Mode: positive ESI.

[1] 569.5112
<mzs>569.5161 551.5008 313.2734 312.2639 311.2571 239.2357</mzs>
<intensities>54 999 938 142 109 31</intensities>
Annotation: Composition C35H69O5+; not identified further. Class: Glycerolipids. Estimated probability 1.00. Eluted at 7.7 min.
Fragment ions: 311.2571 = C19H35O3+ | 313.2734 = C19H37O3+ | 551.5008 = C35H67O4+ (loss of H2O) | 569.5161 = C35H69O5+ (precursor)

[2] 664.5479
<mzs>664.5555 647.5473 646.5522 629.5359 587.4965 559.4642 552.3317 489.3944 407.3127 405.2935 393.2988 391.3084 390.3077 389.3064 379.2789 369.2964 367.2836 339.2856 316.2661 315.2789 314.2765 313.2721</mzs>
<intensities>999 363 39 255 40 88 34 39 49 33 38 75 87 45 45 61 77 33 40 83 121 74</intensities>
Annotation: Formula only (level 4): ion C40H74NO6+; adduct uncertain. Eluted at 7.8 min.
Fragment ions: 313.2721 = C19H37O3+ | 367.2836 = C22H39O4+ | 389.3064 = C25H41O3+ | 393.2988 = C24H41O4+ | 489.3944 = C31H53O4+ | 629.5359 = C40H71NO4+• | 647.5473 = C40H73NO5+• | 664.5555 = C40H74NO6+ (precursor)

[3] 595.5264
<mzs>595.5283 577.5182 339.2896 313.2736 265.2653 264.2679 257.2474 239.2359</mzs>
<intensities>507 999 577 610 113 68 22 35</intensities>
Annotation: Tentative composition C37H71O5+. Eluted at 7.8 min.
Fragment ions: 313.2736 = C19H37O3+ | 339.2896 = C21H39O3+ | 577.5182 = C37H69O4+ (loss of H2O) | 595.5283 = C37H71O5+ (precursor)

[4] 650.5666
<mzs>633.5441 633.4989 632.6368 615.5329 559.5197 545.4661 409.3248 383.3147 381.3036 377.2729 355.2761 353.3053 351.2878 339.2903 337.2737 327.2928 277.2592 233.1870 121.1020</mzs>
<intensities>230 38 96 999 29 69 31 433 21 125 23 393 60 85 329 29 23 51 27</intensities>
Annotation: Fragments are those of a diacylglycerol. Mass fits DG 18:2_19:1, C40H72O5, as [M+NH4]+. Chain lengths come from the fragments; sn-positions and double-bond positions are open. Eluted at 7.8 min.
Fragment ions: 337.2737 = C21H37O3+ | 339.2903 = C21H39O3+ | 351.2878 = C22H39O3+ | 353.3053 = C22H41O3+ | 383.3147 = C23H43O4+ | 615.5329 = C40H71O4+ (loss of H2O + NH3) | 633.5441 = C40H73O5+ (loss of NH3)

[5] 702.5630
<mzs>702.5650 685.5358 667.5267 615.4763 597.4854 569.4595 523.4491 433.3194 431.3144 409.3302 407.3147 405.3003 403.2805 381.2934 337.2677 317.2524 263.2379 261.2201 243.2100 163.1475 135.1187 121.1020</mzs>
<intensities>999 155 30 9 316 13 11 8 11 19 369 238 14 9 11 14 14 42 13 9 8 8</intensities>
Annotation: Likely formula C43H72O6 ([M+NH4]+, ion C43H76NO6+). Class: Glycerolipids. Estimated probability 0.98. Eluted at 7.8 min.
Fragment ions: 261.2201 = C18H29O+ | 405.3003 = C25H41O4+ | 407.3147 = C25H43O4+ | 409.3302 = C25H45O4+ | 597.4854 = C39H65O4+ | 667.5267 = C43H71O5+ (loss of H2O + NH3) | 702.5650 = C43H76NO6+ (precursor)

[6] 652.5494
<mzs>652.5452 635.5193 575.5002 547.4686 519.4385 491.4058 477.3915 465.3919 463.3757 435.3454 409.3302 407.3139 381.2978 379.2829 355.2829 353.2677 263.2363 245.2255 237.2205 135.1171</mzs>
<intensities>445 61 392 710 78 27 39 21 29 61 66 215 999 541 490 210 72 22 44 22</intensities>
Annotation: triacylglycerol; TG 36:2; C39H70O6; [M+NH4]+. Eluted at 7.9 min.
Fragment ions: 237.2205 = C16H29O+ | 263.2363 = C18H31O+ | 353.2677 = C21H37O4+ | 355.2829 = C21H39O4+ | 379.2829 = C23H39O4+ | 381.2978 = C23H41O4+ | 407.3139 = C25H43O4+ | 409.3302 = C25H45O4+ | 435.3454 = C27H47O4+ | 519.4385 = C33H59O4+ | 575.5002 = C37H67O4+ (loss of C2H7NO2) | 652.5452 = C39H74NO6+ (precursor)

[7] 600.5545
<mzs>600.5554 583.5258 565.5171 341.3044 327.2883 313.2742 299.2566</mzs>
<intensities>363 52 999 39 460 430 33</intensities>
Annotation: [M+NH4]+ of DG 16:0_17:0, C36H70O5 (rule-based lipid annotation). Eluted at 7.9 min.
Fragment ions: 313.2742 = C19H37O3+ | 327.2883 = C20H39O3+ | 565.5171 = C36H69O4+ (loss of H2O + NH3) | 600.5554 = C36H74NO5+ (precursor)

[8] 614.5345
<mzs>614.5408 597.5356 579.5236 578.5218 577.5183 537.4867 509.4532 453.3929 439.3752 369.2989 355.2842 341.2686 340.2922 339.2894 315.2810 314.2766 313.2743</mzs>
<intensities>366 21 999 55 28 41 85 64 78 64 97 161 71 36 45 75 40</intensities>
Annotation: Composition C36H72NO6+; not identified further. Class: Glycerolipids. Estimated probability 0.94. Eluted at 7.9 min.
Fragment ions: 341.2686 = C20H37O4+ | 355.2842 = C21H39O4+ | 369.2989 = C22H41O4+ | 453.3929 = C28H53O4+ | 537.4867 = C34H65O4+ (loss of C2H7NO2) | 614.5408 = C36H72NO6+ (precursor)

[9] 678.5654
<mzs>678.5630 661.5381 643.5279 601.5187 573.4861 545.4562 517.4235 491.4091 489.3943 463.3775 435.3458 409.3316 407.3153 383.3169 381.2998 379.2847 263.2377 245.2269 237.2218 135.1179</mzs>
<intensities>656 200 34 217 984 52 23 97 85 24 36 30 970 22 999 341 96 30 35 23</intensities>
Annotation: triacylglycerol; TG 38:3; C41H72O6; [M+NH4]+. Eluted at 8.0 min.
Fragment ions: 263.2377 = C18H31O+ | 379.2847 = C23H39O4+ | 381.2998 = C23H41O4+ | 407.3153 = C25H43O4+ | 489.3943 = C31H53O4+ | 491.4091 = C31H55O4+ | 545.4562 = C35H61O4+ | 573.4861 = C37H65O4+ | 601.5187 = C39H69O4+ (loss of C2H7NO2) | 661.5381 = C41H73O6+ (loss of NH3) | 678.5630 = C41H76NO6+ (precursor)

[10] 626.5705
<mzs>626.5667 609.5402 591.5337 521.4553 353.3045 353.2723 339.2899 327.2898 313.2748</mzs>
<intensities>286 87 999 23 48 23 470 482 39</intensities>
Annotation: Fragments are those of a diacylglycerol. Mass fits DG 17:0_18:1, C38H72O5, as [M+NH4]+. Eluted at 8.0 min.
Fragment ions: 327.2898 = C20H39O3+ | 339.2899 = C21H39O3+ | 353.3045 = C22H41O3+ | 591.5337 = C38H71O4+ (loss of H2O + NH3) | 626.5667 = C38H76NO5+ (precursor)

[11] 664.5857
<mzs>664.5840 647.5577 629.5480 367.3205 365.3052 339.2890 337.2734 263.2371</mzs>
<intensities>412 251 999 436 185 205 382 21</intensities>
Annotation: diacylglycerol; DG 38:3; C41H74O5; [M+NH4]+. Eluted at 8.0 min.
Fragment ions: 337.2734 = C21H37O3+ | 339.2890 = C21H39O3+ | 365.3052 = C23H41O3+ | 367.3205 = C23H43O3+ | 629.5480 = C41H73O4+ (loss of H2O + NH3) | 647.5577 = C41H75O5+ (loss of NH3) | 664.5840 = C41H78NO5+ (precursor)

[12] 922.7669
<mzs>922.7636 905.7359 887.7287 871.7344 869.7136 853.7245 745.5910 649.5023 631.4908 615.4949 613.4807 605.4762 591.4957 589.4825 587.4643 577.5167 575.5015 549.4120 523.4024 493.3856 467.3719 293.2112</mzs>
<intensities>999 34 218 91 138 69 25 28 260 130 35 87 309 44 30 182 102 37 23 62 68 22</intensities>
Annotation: Not annotated. Eluted at 8.1 min.

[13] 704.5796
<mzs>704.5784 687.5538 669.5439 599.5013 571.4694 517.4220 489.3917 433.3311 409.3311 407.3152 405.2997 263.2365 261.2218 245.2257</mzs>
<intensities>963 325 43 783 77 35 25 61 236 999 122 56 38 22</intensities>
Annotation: triacylglycerol; TG 40:4; C43H74O6; [M+NH4]+. Eluted at 8.1 min.
Fragment ions: 263.2365 = C18H31O+ | 405.2997 = C25H41O4+ | 407.3152 = C25H43O4+ | 409.3311 = C25H45O4+ | 433.3311 = C27H45O4+ | 571.4694 = C37H63O4+ | 599.5013 = C39H67O4+ | 669.5439 = C43H73O5+ (loss of H2O + NH3) | 687.5538 = C43H75O6+ (loss of NH3) | 704.5784 = C43H78NO6+ (precursor)

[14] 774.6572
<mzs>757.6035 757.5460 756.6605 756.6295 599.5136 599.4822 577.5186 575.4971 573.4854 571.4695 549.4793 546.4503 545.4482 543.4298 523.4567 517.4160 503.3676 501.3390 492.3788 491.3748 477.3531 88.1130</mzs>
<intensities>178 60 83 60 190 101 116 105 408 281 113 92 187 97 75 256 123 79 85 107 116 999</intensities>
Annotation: Tentative composition C48H88NO6+. Estimated probability 0.55. Eluted at 8.2 min.
Fragment ions: 88.1130 = C5H14N+ | 491.3748 = C30H51O5+ | 517.4160 = C32H55NO4+• | 545.4482 = C34H59NO4+• | 549.4793 = C34H63NO4+• | 571.4695 = C37H63O4+ | 573.4854 = C37H65O4+ | 577.5186 = C37H69O4+

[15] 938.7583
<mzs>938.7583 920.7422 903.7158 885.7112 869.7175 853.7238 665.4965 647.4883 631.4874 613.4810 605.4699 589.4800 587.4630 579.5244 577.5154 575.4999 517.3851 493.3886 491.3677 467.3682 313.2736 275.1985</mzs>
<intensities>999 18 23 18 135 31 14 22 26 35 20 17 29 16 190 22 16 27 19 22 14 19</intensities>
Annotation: No confident match or formula. Eluted at 8.2 min.

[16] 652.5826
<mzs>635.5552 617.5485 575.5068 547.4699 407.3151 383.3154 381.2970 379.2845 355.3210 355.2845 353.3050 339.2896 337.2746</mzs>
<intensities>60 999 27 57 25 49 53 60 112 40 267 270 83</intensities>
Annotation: Level 3: DG 37:2 | C40H74O5 | [M+NH4]+. Eluted at 8.2 min.
Fragment ions: 337.2746 = C21H37O3+ | 339.2896 = C21H39O3+ | 353.3050 = C22H41O3+ | 355.3210 = C22H43O3+ | 383.3154 = C23H43O4+ | 617.5485 = C40H73O4+ (loss of H2O + NH3)

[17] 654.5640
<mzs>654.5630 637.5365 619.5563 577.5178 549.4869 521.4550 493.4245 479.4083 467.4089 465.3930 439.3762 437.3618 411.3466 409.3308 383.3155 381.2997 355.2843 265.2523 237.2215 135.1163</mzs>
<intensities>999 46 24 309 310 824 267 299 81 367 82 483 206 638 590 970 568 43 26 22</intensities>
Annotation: [M+NH4]+ of TG 36:1, C39H72O6 (rule-based lipid annotation). Eluted at 8.2 min.
Fragment ions: 265.2523 = C18H33O+ | 355.2843 = C21H39O4+ | 381.2997 = C23H41O4+ | 383.3155 = C23H43O4+ | 409.3308 = C25H45O4+ | 411.3466 = C25H47O4+ | 437.3618 = C27H49O4+ | 439.3762 = C27H51O4+ | 465.3930 = C29H53O4+ | 467.4089 = C29H55O4+ | 479.4083 = C30H55O4+ | 493.4245 = C31H57O4+ | 521.4550 = C33H61O4+ | 549.4869 = C35H65O4+ | 577.5178 = C37H69O4+ (loss of C2H7NO2) | 637.5365 = C39H73O6+ (loss of NH3) | 654.5630 = C39H76NO6+ (precursor)

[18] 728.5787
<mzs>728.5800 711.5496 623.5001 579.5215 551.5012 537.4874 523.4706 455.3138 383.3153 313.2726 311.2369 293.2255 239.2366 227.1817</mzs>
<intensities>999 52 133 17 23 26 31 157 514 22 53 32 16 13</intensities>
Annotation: Likely formula C45H74O6 ([M+NH4]+, ion C45H78NO6+). Class: Glycerolipids. Estimated probability 0.97. Eluted at 8.2 min.
Fragment ions: 293.2255 = C22H29+ | 311.2369 = C22H31O+ | 313.2726 = C19H37O3+ | 383.3153 = C23H43O4+ | 455.3138 = C29H43O4+ | 523.4706 = C33H63O4+ | 537.4874 = C34H65O4+ | 551.5012 = C35H67O4+ | 623.5001 = C41H67O4+ | 728.5800 = C45H78NO6+ (precursor)

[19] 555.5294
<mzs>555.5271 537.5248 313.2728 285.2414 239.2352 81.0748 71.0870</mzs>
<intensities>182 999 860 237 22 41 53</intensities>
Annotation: Composition C35H71O4+; not identified further. Class: Glycerolipids. Estimated probability 1.00. Eluted at 8.3 min.
Fragment ions: 285.2414 = C17H33O3+ | 313.2728 = C19H37O3+ | 537.5248 = C35H69O3+ (loss of H2O)

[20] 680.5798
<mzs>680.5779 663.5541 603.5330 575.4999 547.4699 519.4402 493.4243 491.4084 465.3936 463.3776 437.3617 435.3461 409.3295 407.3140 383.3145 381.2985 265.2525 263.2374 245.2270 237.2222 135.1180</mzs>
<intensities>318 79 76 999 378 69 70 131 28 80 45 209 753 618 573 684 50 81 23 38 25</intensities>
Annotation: [M+NH4]+ of TG 38:2, C41H74O6 (rule-based lipid annotation). Eluted at 8.3 min.
Fragment ions: 263.2374 = C18H31O+ | 265.2525 = C18H33O+ | 381.2985 = C23H41O4+ | 383.3145 = C23H43O4+ | 407.3140 = C25H43O4+ | 409.3295 = C25H45O4+ | 435.3461 = C27H47O4+ | 437.3617 = C27H49O4+ | 463.3776 = C29H51O4+ | 491.4084 = C31H55O4+ | 493.4243 = C31H57O4+ | 519.4402 = C33H59O4+ | 547.4699 = C35H63O4+ | 603.5330 = C39H71O4+ (loss of C2H7NO2) | 663.5541 = C41H75O6+ (loss of NH3) | 680.5779 = C41H78NO6+ (precursor)

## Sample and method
Sample origin: Homo sapiens
This injection: method: positive ion mode; material: white adipose tissue; treatment: vehicle control (untreated)
Dataset: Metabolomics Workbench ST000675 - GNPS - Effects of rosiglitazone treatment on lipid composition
Keywords: Metabolomics Workbench, ST000675, MS analysis
